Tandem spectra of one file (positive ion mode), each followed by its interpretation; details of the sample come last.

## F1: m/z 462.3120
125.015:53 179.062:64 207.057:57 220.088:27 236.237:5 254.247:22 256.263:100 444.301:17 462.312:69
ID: Level 4: C27H44NO3P | [M+H]+. Observed at 2419 s.
Assigned peaks: 236.237: C16H30N+; 462.312: C27H45NO3P+ precursor

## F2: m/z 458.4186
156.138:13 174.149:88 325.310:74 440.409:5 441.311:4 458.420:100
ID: Likely formula C27H55NO4 ([M+H]+, ion C27H56NO4+). Class: Fatty Acyls. Confidence 0.94. Observed at 2421 s.
Ranked candidates for C27H55NO4 [M+H]+: CCCCCCCCCCCCCCCCCC(=O)OC(C)CN(CC(C)O)CC(C)O (in silico) 0.10; other 0.90
Assigned peaks: 156.138: C9H18NO+; 174.149: C9H20NO2+; 325.310: C21H41O2+; 440.409: C27H54NO3+ loss of H2O; 458.420: C27H56NO4+ precursor

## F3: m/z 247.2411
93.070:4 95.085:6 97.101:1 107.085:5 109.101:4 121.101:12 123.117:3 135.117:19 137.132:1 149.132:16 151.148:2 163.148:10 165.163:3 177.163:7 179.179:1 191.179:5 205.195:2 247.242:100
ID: Ion formula C18H31+; adduct and structure open. Confidence 1.00. Observed at 2423 s.
Assigned peaks: 93.070: C7H9+; 95.085: C7H11+; 97.101: C7H13+; 107.085: C8H11+; 109.101: C8H13+; 121.101: C9H13+; 123.117: C9H15+; 135.117: C10H15+; 137.132: C10H17+; 149.132: C11H17+ loss of C7H14; 151.148: C11H19+ loss of C7H12; 163.148: C12H19+ loss of C6H12; 165.163: C12H21+ loss of C6H10; 177.163: C13H21+ loss of C5H10; 179.179: C13H23+ loss of C5H8; 191.179: C14H23+ loss of C4H8; 205.195: C15H25+ loss of C3H6; 247.242: C18H31+ precursor

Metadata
Sample origin: Mus musculus
Instrument: LTQ Orbitrap Velos
Preparation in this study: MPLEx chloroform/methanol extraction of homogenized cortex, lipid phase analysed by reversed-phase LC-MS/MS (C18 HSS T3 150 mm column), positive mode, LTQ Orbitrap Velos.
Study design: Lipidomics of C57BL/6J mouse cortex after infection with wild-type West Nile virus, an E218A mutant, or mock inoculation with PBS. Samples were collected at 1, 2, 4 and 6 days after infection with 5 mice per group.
Material: brain cortex
Strain: C57BL/6J
Extract: MPLEx chloroform/methanol, lipid phase
Treatment: mock (PBS)
Method: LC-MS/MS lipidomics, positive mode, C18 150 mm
Time: 6 days
Data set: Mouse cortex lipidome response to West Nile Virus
Tags: omics, lipidomics, WNV
